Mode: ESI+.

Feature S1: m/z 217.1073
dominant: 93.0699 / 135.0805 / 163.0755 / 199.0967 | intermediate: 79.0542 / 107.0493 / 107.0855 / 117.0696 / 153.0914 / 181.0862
The ion is C10H17O5+. Estimated probability 1.00. RT 3.1 min.
Peak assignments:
  79.0542 C6H7+
  93.0699 C7H9+
  107.0493 C7H7O+
  107.0855 C8H11+
  117.0696 C9H9+
  135.0805 C9H11O+
  153.0914 C9H13O2+
  163.0755 C10H11O2+
  181.0862 C10H13O3+
  199.0967 C10H15O4+

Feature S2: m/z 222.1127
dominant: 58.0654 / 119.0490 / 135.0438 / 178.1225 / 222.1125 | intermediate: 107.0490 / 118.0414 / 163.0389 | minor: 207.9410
The ion is C12H16NO3+. Estimated probability 1.00. RT 3.0 min.
Peak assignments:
  58.0654 C3H8N+
  107.0490 C7H7O+
  118.0414 C8H6O+•
  119.0490 C8H7O+
  135.0438 C8H7O2+
  163.0389 C9H7O3+
  178.1225 C11H16NO+
  222.1125 C12H16NO3+ precursor

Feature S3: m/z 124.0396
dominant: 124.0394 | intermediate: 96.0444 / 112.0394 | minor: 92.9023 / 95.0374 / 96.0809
Ion C6H6NO2+, likely [M+H]+ of C6H5NO2; structure open. Estimated probability 0.98. RT 3.1 min.
Peak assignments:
  96.0444 C5H6NO+
  124.0394 C6H6NO2+ precursor
Ranked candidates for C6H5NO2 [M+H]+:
  Isonicotinic acid, O=C(O)c1ccncc1 0.22
  not listed 0.78

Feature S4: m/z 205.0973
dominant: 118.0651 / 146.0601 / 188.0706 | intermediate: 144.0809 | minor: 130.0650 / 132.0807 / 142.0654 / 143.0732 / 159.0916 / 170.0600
Putatively Tryptophan (C11H12N2O2, [M+H]+): NC(Cc1c[nH]c2ccccc12)C(=O)O Regioisomers cannot be ruled out by MS2. Belongs to Organoheterocyclic compounds > Indoles and derivatives. RT 2.9 min.
Peak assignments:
  118.0651 C8H8N+ from *c1c[nH]c2ccccc12
  130.0650 C9H8N+ indolylmethyl (quinolinium)
  132.0807 C9H10N+ from *Cc1c[nH]c2ccccc12
  142.0654 C10H8N+
  144.0809 C10H10N+
  146.0601 C9H8NO+
  159.0916 C10H11N2+ tryptophan immonium
  170.0600 C11H8NO+
  188.0706 C11H10NO2+

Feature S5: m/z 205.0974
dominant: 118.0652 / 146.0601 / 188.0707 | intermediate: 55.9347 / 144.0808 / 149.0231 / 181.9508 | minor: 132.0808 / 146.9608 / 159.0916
Neutral formula C11H12N2O2 ([M+H]+); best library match Tryptophan, SMILES NC(Cc1c[nH]c2ccccc12)C(=O)O. The spectrum does not separate it from O=C(O)CNCc1c[nH]c2ccccc12. Class: Organoheterocyclic compounds / Indoles and derivatives. RT 3.0 min.
Peak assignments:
  118.0652 C8H8N+
  132.0808 C9H10N+
  144.0808 C10H10N+
  146.0601 C9H8NO+
  159.0916 C10H11N2+
  188.0707 C11H10NO2+

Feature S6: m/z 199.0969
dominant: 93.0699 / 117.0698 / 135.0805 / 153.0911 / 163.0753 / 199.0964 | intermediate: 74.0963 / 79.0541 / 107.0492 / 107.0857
The ion is C10H15O4+. Estimated probability 1.00. RT 3.1 min.
Peak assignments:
  79.0541 C6H7+
  93.0699 C7H9+
  107.0492 C7H7O+
  107.0857 C8H11+
  117.0698 C9H9+
  135.0805 C9H11O+
  153.0911 C9H13O2+
  163.0753 C10H11O2+
  199.0964 C10H15O4+ precursor

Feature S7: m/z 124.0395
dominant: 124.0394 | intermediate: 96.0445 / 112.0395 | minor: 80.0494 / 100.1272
The ion is C6H6NO2+. Estimated probability 0.99. RT 3.0 min.
Peak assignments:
  80.0494 C5H6N+
  96.0445 C5H6NO+
  124.0394 C6H6NO2+ precursor

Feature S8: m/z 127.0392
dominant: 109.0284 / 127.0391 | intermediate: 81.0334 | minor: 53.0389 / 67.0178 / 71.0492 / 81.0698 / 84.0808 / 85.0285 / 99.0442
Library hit: Phloroglucinol; C6H6O3; [M+H]+; Oc1cc(O)cc(O)c1. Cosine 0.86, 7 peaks. RT 2.9 min.
Peak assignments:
  53.0389 C4H5+
  67.0178 C4H3O+
  71.0492 C4H7O+
  81.0334 C5H5O+
  99.0442 C5H7O2+
  109.0284 C6H5O2+
  127.0391 C6H7O3+ precursor

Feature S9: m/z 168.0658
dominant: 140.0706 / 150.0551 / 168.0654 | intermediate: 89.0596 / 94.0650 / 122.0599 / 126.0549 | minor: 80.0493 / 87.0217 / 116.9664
Ion C8H10NO3+, likely [M+H]+ of C8H9NO3; structure open. Estimated probability 0.95. RT 3.0 min.
Peak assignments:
  80.0493 C5H6N+
  94.0650 C6H8N+
  122.0599 C7H8NO+
  126.0549 C6H8NO2+
  140.0706 C7H10NO2+
  150.0551 C8H8NO2+
  168.0654 C8H10NO3+ precursor

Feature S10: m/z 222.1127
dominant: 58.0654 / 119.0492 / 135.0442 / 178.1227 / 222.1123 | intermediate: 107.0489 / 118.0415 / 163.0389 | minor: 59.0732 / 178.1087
The ion is C12H16NO3+. Estimated probability 1.00. RT 3.1 min.
Peak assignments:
  58.0654 C3H8N+
  107.0489 C7H7O+
  118.0415 C8H6O+•
  119.0492 C8H7O+
  135.0442 C8H7O2+
  163.0389 C9H7O3+
  178.1227 C11H16NO+
  222.1123 C12H16NO3+ precursor

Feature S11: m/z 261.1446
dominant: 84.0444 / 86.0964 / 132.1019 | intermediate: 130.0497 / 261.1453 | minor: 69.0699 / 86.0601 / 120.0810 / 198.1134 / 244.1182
[M+H]+, C11H20N2O5, CC(C)CC(N=C(O)CCC(N)C(=O)O)C(=O)O, gamma-Glutamylleucine [level 2] Stereochemistry is not determined. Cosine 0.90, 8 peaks. RT 3.1 min.
Peak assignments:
  84.0444 C4H6NO+
  86.0601 C4H8NO+
  86.0964 C5H12N+
  130.0497 C5H8NO3+
  132.1019 C6H14NO2+
  198.1134 C10H16NO3+
  244.1182 C11H18NO5+
  261.1453 C11H21N2O5+ precursor

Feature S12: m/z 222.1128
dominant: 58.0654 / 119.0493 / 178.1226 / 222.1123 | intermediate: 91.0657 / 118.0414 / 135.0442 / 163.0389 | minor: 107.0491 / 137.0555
The ion is C12H16NO3+. Estimated probability 1.00. RT 3.0 min.
Peak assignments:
  58.0654 C3H8N+
  107.0491 C7H7O+
  118.0414 C8H6O+•
  119.0493 C8H7O+
  135.0442 C8H7O2+
  163.0389 C9H7O3+
  178.1226 C11H16NO+
  222.1123 C12H16NO3+ precursor

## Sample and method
Organism or sample type: Mus musculus
Instrument: Q Exactive
Sample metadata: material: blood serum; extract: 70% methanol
Dataset: BAAT knockout mouse metabolome
Repository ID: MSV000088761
